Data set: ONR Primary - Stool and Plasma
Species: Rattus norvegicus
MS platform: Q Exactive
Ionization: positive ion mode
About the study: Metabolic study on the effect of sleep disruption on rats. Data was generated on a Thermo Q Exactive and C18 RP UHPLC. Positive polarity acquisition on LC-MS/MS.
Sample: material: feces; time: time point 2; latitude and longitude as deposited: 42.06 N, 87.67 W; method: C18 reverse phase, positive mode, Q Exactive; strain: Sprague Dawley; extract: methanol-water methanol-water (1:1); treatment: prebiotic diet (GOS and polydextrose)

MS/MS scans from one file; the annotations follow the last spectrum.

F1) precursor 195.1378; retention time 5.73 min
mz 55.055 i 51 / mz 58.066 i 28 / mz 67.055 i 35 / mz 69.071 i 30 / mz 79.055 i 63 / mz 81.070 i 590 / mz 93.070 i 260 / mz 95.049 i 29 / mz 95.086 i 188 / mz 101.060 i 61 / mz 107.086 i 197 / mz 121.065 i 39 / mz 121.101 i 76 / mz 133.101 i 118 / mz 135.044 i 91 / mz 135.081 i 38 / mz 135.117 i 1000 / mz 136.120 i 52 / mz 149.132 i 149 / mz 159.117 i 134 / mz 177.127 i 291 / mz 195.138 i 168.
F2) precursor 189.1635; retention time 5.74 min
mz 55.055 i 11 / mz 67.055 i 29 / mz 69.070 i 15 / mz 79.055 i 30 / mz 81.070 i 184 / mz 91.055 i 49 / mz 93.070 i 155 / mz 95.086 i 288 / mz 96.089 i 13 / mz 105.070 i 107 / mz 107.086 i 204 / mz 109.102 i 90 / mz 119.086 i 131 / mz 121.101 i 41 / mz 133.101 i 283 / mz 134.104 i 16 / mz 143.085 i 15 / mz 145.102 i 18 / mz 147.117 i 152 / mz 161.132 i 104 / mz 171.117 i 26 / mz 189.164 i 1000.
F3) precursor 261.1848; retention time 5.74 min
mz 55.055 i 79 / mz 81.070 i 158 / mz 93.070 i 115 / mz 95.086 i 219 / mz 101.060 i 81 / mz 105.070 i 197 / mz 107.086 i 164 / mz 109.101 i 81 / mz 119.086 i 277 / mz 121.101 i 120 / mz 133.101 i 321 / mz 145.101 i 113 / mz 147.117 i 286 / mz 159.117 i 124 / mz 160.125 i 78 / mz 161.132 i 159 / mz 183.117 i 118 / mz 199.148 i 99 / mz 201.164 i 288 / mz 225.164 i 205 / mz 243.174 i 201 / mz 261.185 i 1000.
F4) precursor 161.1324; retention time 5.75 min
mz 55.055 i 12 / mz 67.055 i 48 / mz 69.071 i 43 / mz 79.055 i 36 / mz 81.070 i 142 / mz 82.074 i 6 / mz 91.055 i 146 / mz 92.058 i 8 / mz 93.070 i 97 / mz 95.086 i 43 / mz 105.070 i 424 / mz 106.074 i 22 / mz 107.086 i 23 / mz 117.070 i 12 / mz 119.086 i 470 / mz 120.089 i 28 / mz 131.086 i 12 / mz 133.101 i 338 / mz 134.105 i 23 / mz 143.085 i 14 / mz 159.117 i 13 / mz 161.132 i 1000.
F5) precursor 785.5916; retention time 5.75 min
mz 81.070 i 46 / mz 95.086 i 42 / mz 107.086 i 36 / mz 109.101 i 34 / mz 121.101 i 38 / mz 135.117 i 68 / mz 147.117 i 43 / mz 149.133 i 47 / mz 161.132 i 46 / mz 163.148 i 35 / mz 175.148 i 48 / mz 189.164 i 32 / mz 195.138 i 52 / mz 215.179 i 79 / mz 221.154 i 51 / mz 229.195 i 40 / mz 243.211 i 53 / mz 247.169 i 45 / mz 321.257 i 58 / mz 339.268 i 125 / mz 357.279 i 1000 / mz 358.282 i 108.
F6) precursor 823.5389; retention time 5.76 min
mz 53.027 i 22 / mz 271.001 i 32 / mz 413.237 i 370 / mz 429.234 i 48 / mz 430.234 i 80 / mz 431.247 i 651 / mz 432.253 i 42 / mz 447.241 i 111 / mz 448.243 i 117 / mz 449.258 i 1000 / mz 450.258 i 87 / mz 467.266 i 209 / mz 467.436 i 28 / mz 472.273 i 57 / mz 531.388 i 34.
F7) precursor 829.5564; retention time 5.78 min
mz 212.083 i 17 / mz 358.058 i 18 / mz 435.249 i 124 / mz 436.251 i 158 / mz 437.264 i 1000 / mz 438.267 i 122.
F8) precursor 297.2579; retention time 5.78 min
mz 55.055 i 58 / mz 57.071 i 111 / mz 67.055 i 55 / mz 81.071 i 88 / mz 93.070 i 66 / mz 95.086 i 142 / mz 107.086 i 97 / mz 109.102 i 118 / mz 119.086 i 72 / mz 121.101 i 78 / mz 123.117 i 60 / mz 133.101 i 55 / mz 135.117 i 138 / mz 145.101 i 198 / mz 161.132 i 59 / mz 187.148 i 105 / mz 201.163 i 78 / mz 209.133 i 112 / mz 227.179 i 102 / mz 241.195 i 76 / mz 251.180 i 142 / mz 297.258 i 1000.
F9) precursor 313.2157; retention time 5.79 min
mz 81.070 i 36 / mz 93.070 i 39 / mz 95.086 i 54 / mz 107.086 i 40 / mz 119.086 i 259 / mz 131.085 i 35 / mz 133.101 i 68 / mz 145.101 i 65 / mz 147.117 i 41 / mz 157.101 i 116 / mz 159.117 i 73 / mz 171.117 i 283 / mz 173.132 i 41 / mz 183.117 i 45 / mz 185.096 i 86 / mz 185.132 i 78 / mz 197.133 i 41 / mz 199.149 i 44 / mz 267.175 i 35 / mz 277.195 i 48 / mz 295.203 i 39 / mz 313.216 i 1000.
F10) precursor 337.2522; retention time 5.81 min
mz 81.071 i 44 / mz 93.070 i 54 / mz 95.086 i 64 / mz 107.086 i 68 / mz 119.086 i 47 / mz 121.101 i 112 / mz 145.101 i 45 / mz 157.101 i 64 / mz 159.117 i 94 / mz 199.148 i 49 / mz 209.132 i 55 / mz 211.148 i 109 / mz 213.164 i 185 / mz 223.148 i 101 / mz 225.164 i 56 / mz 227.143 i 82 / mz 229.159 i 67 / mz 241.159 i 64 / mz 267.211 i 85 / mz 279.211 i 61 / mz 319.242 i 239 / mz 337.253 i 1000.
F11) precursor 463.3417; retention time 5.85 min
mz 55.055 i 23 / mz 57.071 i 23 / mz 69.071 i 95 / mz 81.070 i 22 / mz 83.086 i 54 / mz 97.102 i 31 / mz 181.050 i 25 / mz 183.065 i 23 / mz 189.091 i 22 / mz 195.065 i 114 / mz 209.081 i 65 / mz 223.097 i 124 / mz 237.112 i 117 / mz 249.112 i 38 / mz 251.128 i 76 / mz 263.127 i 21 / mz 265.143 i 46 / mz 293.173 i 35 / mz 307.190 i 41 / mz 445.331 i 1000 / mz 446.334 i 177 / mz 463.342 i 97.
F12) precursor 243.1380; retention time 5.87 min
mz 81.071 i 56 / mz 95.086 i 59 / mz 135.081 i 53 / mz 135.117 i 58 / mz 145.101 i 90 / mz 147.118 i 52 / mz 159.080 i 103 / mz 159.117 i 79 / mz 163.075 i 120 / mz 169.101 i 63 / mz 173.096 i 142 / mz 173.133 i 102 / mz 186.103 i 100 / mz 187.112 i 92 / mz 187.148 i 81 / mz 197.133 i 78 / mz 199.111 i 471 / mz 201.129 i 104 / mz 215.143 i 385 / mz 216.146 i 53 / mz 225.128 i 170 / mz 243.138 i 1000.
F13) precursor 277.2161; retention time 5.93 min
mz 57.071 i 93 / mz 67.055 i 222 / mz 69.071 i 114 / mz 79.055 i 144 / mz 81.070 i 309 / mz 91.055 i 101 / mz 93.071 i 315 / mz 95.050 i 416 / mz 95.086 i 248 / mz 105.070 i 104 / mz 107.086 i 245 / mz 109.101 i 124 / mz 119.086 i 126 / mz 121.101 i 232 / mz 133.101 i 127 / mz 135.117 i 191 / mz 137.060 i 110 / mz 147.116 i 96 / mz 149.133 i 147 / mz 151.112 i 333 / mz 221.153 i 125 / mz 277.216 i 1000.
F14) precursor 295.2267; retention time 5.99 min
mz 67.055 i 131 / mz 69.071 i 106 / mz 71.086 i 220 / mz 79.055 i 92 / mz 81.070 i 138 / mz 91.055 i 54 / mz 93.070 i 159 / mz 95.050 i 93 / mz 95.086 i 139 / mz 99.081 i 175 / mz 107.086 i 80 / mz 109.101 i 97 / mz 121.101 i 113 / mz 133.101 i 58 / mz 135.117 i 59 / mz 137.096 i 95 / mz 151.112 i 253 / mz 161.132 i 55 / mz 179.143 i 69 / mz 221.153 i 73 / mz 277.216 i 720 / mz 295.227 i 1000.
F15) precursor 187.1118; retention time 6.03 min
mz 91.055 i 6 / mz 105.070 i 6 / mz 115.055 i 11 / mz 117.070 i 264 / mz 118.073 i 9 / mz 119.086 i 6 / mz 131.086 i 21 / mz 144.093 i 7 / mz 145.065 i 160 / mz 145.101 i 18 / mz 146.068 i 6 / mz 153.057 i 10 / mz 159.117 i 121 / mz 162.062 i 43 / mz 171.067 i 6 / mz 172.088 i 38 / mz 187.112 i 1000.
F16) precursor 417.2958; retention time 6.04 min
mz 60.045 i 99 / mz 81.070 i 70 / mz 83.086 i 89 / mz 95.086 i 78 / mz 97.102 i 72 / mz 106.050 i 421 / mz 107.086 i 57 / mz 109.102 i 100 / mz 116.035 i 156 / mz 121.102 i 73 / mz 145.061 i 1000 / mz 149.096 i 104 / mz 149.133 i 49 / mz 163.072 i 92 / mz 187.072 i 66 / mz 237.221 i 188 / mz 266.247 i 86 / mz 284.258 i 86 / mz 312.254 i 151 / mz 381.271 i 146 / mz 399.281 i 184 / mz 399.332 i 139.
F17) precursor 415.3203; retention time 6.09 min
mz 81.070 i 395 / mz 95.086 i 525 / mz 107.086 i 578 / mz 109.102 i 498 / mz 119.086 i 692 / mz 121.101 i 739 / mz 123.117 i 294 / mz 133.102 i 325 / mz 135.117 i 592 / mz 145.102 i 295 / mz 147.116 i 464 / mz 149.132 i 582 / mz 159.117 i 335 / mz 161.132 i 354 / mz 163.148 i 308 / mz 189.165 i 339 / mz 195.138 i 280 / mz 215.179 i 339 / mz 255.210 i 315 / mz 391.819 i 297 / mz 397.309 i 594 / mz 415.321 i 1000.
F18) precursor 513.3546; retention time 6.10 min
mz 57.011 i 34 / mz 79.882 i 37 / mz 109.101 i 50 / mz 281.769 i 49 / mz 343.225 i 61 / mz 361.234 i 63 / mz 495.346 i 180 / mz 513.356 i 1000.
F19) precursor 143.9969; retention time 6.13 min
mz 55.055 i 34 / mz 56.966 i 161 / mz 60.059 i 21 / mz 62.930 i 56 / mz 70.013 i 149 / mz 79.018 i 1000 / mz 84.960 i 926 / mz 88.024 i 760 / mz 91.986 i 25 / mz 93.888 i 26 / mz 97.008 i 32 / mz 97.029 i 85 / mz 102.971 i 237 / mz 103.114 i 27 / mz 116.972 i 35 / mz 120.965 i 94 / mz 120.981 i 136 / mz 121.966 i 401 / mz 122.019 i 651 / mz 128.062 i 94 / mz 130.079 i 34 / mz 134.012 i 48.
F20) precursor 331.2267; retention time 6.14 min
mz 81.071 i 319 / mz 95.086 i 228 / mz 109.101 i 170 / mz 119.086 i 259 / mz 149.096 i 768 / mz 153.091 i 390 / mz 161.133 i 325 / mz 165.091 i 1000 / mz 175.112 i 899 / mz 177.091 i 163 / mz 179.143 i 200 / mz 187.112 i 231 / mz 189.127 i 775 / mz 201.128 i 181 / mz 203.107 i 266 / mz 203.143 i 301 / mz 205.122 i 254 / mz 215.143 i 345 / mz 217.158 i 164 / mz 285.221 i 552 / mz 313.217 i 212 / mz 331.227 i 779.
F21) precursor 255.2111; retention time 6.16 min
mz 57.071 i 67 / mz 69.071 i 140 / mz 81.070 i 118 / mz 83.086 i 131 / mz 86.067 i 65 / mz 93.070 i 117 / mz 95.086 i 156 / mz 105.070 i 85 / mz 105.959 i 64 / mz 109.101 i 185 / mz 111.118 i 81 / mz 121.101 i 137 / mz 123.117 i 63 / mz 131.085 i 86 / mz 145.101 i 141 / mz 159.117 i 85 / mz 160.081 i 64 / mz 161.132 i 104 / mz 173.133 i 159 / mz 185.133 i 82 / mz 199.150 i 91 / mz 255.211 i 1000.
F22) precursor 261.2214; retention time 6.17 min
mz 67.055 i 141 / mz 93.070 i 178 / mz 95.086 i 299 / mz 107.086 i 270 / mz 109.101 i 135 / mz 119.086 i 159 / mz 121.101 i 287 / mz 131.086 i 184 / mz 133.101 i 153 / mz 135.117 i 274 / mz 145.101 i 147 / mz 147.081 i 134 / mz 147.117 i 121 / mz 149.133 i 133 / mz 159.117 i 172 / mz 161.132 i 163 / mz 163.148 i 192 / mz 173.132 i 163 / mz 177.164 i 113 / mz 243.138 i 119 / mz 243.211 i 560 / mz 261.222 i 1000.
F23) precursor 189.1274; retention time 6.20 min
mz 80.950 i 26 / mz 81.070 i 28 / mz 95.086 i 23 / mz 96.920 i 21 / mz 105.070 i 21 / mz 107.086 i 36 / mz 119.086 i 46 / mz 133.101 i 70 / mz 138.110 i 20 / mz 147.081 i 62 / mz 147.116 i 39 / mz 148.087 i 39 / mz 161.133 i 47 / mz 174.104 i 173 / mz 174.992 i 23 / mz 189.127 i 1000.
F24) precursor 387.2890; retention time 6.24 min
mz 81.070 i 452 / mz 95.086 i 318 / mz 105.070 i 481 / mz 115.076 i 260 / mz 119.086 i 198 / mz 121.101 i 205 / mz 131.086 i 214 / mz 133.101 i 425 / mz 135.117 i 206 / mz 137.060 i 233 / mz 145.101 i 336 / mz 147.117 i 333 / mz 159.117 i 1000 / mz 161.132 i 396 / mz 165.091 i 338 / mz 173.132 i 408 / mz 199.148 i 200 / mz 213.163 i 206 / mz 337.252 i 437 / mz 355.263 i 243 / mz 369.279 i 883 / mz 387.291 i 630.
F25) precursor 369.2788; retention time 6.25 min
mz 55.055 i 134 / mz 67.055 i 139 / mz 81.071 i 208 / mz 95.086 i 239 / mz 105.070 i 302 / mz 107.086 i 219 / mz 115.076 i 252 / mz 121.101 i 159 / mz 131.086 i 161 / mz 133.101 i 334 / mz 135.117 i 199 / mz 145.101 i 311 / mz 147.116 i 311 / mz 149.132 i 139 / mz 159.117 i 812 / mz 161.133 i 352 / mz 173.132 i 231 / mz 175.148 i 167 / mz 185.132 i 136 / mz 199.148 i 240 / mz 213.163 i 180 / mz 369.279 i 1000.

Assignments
F1 (195.1378): The ion is C12H19O2+. Likely class: Lactones.
Peak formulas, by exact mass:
  55.055: C4H7+
  79.055: C6H7+
  81.070: C6H9+
  93.070: C7H9+
  95.086: C7H11+
  101.060: C5H9O2+
  107.086: C8H11+
  121.101: C9H13+
  133.101: C10H13+
  135.117: C10H15+
  149.132: C11H17+
  159.117: C12H15+
  177.127: C12H17O+
  195.138: C12H19O2+ (precursor)
F2 (189.1635): The ion is C14H21+.
Peak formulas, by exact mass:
  67.055: C5H7+
  69.070: C5H9+
  79.055: C6H7+
  81.070: C6H9+
  91.055: C7H7+
  93.070: C7H9+
  95.086: C7H11+
  105.070: C8H9+
  107.086: C8H11+
  109.102: C8H13+
  119.086: C9H11+
  121.101: C9H13+
  133.101: C10H13+
  145.102: C11H13+
  147.117: C11H15+
  161.132: C12H17+
  189.164: C14H21+ (precursor)
F3 (261.1848): The ion is C17H25O2+. May be an in-source fragment.
Peak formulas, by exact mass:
  55.055: C4H7+
  81.070: C6H9+
  93.070: C7H9+
  95.086: C7H11+
  101.060: C5H9O2+
  105.070: C8H9+
  107.086: C8H11+
  109.101: C8H13+
  119.086: C9H11+
  121.101: C9H13+
  133.101: C10H13+
  145.101: C11H13+
  147.117: C11H15+
  159.117: C12H15+
  160.125: C12H16+•
  161.132: C12H17+
  183.117: C14H15+
  199.148: C15H19+
  201.164: C15H21+
  225.164: C17H21+
  243.174: C17H23O+
  261.185: C17H25O2+ (precursor)
F4 (161.1324): The ion is C12H17+. May be an in-source fragment.
Peak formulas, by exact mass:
  67.055: C5H7+
  69.071: C5H9+
  79.055: C6H7+
  81.070: C6H9+
  91.055: C7H7+
  93.070: C7H9+
  95.086: C7H11+
  105.070: C8H9+
  107.086: C8H11+
  119.086: C9H11+
  133.101: C10H13+
  161.132: C12H17+ (precursor)
F5 (785.5916): The ion is C48H81O8+.
Peak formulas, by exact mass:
  81.070: C6H9+
  95.086: C7H11+
  135.117: C10H15+
  147.117: C11H15+
  149.133: C11H17+
  161.132: C12H17+
  175.148: C13H19+
  195.138: C12H19O2+
  215.179: C16H23+
  221.154: C14H21O2+
  243.211: C18H27+
  247.169: C16H23O2+
  321.257: C24H33+
  339.268: C24H35O+
  357.279: C24H37O2+
Structure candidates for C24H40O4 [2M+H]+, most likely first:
  Deoxycholic acid, CC(CCC(=O)O)C1CCC2C3CCC4CC(O)CCC4(C)C3CC(O)C12C 0.30
  ChenoDeoxyCholic acid, CC(CCC(=O)O)C1CCC2C3C(O)CC4CC(O)CCC4(C)C3CCC12C 0.13
  Hyodeoxycholic acid, CC(CCC(=O)O)C1CCC2C3CC(O)C4CC(O)CCC4(C)C3CCC12C 0.05
  CC(CCC(=O)O)C1CCC2C3CCC4CC(O)CCC4(C)C3C(O)CC12C 0.04
  1beta,3alpha-Dihydroxy-5beta-cholan-24-oic Acid, CC(CCC(=O)O)C1CCC2C3CCC4CC(O)CC(O)C4(C)C3CCC12C 0.03
  not listed 0.45
F6 (823.5389): No annotation.
F7 (829.5564): Unassigned.
F8 (297.2579): The ion is C22H33+.
Peak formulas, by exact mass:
  55.055: C4H7+
  57.071: C4H9+
  67.055: C5H7+
  81.071: C6H9+
  93.070: C7H9+
  95.086: C7H11+
  107.086: C8H11+
  109.102: C8H13+
  119.086: C9H11+
  121.101: C9H13+
  123.117: C9H15+
  133.101: C10H13+
  135.117: C10H15+
  145.101: C11H13+
  161.132: C12H17+
  187.148: C14H19+
  201.163: C15H21+
  227.179: C17H23+
  241.195: C18H25+
  297.258: C22H33+ (precursor)
F9 (313.2157): Tentative composition C21H29O2+.
Peak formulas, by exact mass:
  81.070: C6H9+
  93.070: C7H9+
  95.086: C7H11+
  107.086: C8H11+
  119.086: C9H11+
  131.085: C10H11+
  133.101: C10H13+
  145.101: C11H13+
  147.117: C11H15+
  157.101: C12H13+
  159.117: C12H15+
  171.117: C13H15+
  173.132: C13H17+
  183.117: C14H15+
  185.096: C13H13O+
  185.132: C14H17+
  197.133: C15H17+
  199.149: C15H19+
  267.175: C19H23O+
  277.195: C21H25+
  313.216: C21H29O2+ (precursor)
F10 (337.2522): The ion is C24H33O+.
Peak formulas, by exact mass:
  81.071: C6H9+
  93.070: C7H9+
  95.086: C7H11+
  107.086: C8H11+
  119.086: C9H11+
  121.101: C9H13+
  145.101: C11H13+
  157.101: C12H13+
  159.117: C12H15+
  199.148: C15H19+
  209.132: C16H17+
  211.148: C16H19+
  213.164: C16H21+
  223.148: C17H19+
  225.164: C17H21+
  227.143: C16H19O+
  229.159: C16H21O+
  241.159: C17H21O+
  267.211: C20H27+
  279.211: C21H27+
  319.242: C24H31+
  337.253: C24H33O+ (precursor)
F11 (463.3417): Tentative composition C28H47O5+.
Peak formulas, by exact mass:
  69.071: C5H9+
  83.086: C6H11+
  195.065: C10H11O4+
  209.081: C11H13O4+
  223.097: C12H15O4+
  237.112: C13H17O4+
  251.128: C14H19O4+
  265.143: C15H21O4+
  307.190: C18H27O4+
  445.331: C28H45O4+
  463.342: C28H47O5+ (precursor)
F12 (243.1380): The ion is C16H19O2+.
Peak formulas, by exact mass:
  81.071: C6H9+
  95.086: C7H11+
  135.081: C9H11O+
  135.117: C10H15+
  145.101: C11H13+
  147.118: C11H15+
  159.080: C11H11O+
  159.117: C12H15+
  163.075: C10H11O2+
  169.101: C13H13+
  173.096: C12H13O+
  173.133: C13H17+
  186.103: C13H14O+•
  187.112: C13H15O+
  187.148: C14H19+
  197.133: C15H17+
  199.111: C14H15O+
  201.129: C14H17O+
  215.143: C15H19O+
  225.128: C16H17O+
  243.138: C16H19O2+ (precursor)
F13 (277.2161): The ion is C18H29O2+.
Peak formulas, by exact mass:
  57.071: C4H9+
  67.055: C5H7+
  69.071: C5H9+
  79.055: C6H7+
  81.070: C6H9+
  91.055: C7H7+
  93.071: C7H9+
  95.050: C6H7O+
  95.086: C7H11+
  105.070: C8H9+
  107.086: C8H11+
  109.101: C8H13+
  119.086: C9H11+
  121.101: C9H13+
  133.101: C10H13+
  135.117: C10H15+
  137.060: C8H9O2+
  147.116: C11H15+
  149.133: C11H17+
  151.112: C10H15O+
  221.153: C14H21O2+
  277.216: C18H29O2+ (precursor)
F14 (295.2267): The ion is C18H31O3+. Likely class: Fatty Acyls.
Peak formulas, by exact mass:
  67.055: C5H7+
  69.071: C5H9+
  71.086: C5H11+
  79.055: C6H7+
  81.070: C6H9+
  91.055: C7H7+
  93.070: C7H9+
  95.050: C6H7O+
  95.086: C7H11+
  99.081: C6H11O+
  107.086: C8H11+
  109.101: C8H13+
  121.101: C9H13+
  133.101: C10H13+
  135.117: C10H15+
  137.096: C9H13O+
  151.112: C10H15O+
  161.132: C12H17+
  179.143: C12H19O+
  221.153: C14H21O2+
  277.216: C18H29O2+
  295.227: C18H31O3+ (precursor)
F15 (187.1118): The ion is C13H15O+.
Peak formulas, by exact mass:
  115.055: C9H7+
  117.070: C9H9+
  131.086: C10H11+
  145.065: C10H9O+
  145.101: C11H13+
  159.117: C12H15+
  172.088: C12H12O+•
  187.112: C13H15O+ (precursor)
F16 (417.2958): Ion C21H41N2O6+, likely [M+H]+ of C21H40N2O6; structure open.
Peak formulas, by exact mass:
  60.045: C2H6NO+
  81.070: C6H9+
  83.086: C6H11+
  95.086: C7H11+
  97.102: C7H13+
  106.050: C3H8NO3+
  107.086: C8H11+
  109.102: C8H13+
  116.035: C4H6NO3+
  121.102: C9H13+
  145.061: C5H9N2O3+
  149.096: C10H13O+
  149.133: C11H17+
  163.072: C5H11N2O4+
  187.072: C7H11N2O4+
  237.221: C16H29O+
  284.258: C17H34NO2+
  312.254: C18H34NO3+
Structure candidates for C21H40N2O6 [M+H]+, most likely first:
  CCCCCCCCCCCCCC(O)CC(=O)NCC(=O)NC(CO)C(=O)O (in silico) 0.15
  CC(C)CCCCCCCCCCC(O)CC(=O)NCC(=O)NC(CO)C(=O)O (in silico) 0.06
  not listed 0.79
F17 (415.3203): The ion is C27H43O3+.
Peak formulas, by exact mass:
  81.070: C6H9+
  95.086: C7H11+
  107.086: C8H11+
  109.102: C8H13+
  119.086: C9H11+
  121.101: C9H13+
  123.117: C9H15+
  133.102: C10H13+
  135.117: C10H15+
  145.102: C11H13+
  147.116: C11H15+
  149.132: C11H17+
  159.117: C12H15+
  161.132: C12H17+
  163.148: C12H19+
  189.165: C14H21+
  195.138: C12H19O2+
  215.179: C16H23+
  255.210: C19H27+
  415.321: C27H43O3+ (precursor)
F18 (513.3546): The ion is C30H50NaO5+.
Peak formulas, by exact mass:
  109.101: C8H13+
  343.225: C20H32NaO3+
  361.234: C20H34NaO4+
  495.346: C30H48NaO4+
  513.356: C30H50NaO5+ (precursor)
F19 (143.9969): No confident match or formula.
F20 (331.2267): The ion is C21H31O3+.
Peak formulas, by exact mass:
  81.071: C6H9+
  95.086: C7H11+
  109.101: C8H13+
  119.086: C9H11+
  149.096: C10H13O+
  153.091: C9H13O2+
  161.133: C12H17+
  165.091: C10H13O2+
  175.112: C12H15O+
  177.091: C11H13O2+
  179.143: C12H19O+
  187.112: C13H15O+
  189.127: C13H17O+
  201.128: C14H17O+
  203.107: C13H15O2+
  203.143: C14H19O+
  205.122: C13H17O2+
  215.143: C15H19O+
  217.158: C15H21O+
  285.221: C20H29O+
  313.217: C21H29O2+
  331.227: C21H31O3+ (precursor)
F21 (255.2111): The ion is C19H27+. May be an in-source fragment.
Peak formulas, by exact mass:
  57.071: C4H9+
  69.071: C5H9+
  81.070: C6H9+
  83.086: C6H11+
  93.070: C7H9+
  95.086: C7H11+
  105.070: C8H9+
  109.101: C8H13+
  111.118: C8H15+
  121.101: C9H13+
  123.117: C9H15+
  131.085: C10H11+
  145.101: C11H13+
  159.117: C12H15+
  161.132: C12H17+
  173.133: C13H17+
  185.133: C14H17+
  255.211: C19H27+ (precursor)
F22 (261.2214): The ion is C18H29O+. Likely class: Fatty Acyls.
Peak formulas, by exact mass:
  67.055: C5H7+
  93.070: C7H9+
  95.086: C7H11+
  107.086: C8H11+
  109.101: C8H13+
  119.086: C9H11+
  121.101: C9H13+
  131.086: C10H11+
  133.101: C10H13+
  135.117: C10H15+
  145.101: C11H13+
  147.081: C10H11O+
  147.117: C11H15+
  149.133: C11H17+
  159.117: C12H15+
  163.148: C12H19+
  173.132: C13H17+
  177.164: C13H21+
  243.211: C18H27+
  261.222: C18H29O+ (precursor)
F23 (189.1274): The ion is C13H17O+. Co-elutes with F20, which gives this ion as a fragment: possibly formed in the source.
Peak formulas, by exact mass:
  81.070: C6H9+
  95.086: C7H11+
  105.070: C8H9+
  107.086: C8H11+
  119.086: C9H11+
  133.101: C10H13+
  147.081: C10H11O+
  147.116: C11H15+
  161.133: C12H17+
  174.104: C12H14O+•
  189.127: C13H17O+ (precursor)
F24 (387.2890): The ion is C25H39O3+. Likely class: Steroids and steroid derivatives.
Peak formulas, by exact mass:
  81.070: C6H9+
  95.086: C7H11+
  105.070: C8H9+
  115.076: C6H11O2+
  119.086: C9H11+
  121.101: C9H13+
  131.086: C10H11+
  133.101: C10H13+
  135.117: C10H15+
  137.060: C8H9O2+
  145.101: C11H13+
  147.117: C11H15+
  159.117: C12H15+
  161.132: C12H17+
  165.091: C10H13O2+
  173.132: C13H17+
  199.148: C15H19+
  213.163: C16H21+
  337.252: C24H33O+
  355.263: C24H35O2+
  369.279: C25H37O2+
  387.291: C25H39O3+ (precursor)
F25 (369.2788): The ion is C25H37O2+. Likely class: Steroids and steroid derivatives.
Peak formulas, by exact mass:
  55.055: C4H7+
  67.055: C5H7+
  81.071: C6H9+
  95.086: C7H11+
  105.070: C8H9+
  107.086: C8H11+
  115.076: C6H11O2+
  121.101: C9H13+
  131.086: C10H11+
  133.101: C10H13+
  135.117: C10H15+
  145.101: C11H13+
  147.116: C11H15+
  149.132: C11H17+
  159.117: C12H15+
  161.133: C12H17+
  173.132: C13H17+
  175.148: C13H19+
  185.132: C14H17+
  199.148: C15H19+
  213.163: C16H21+
  369.279: C25H37O2+ (precursor)
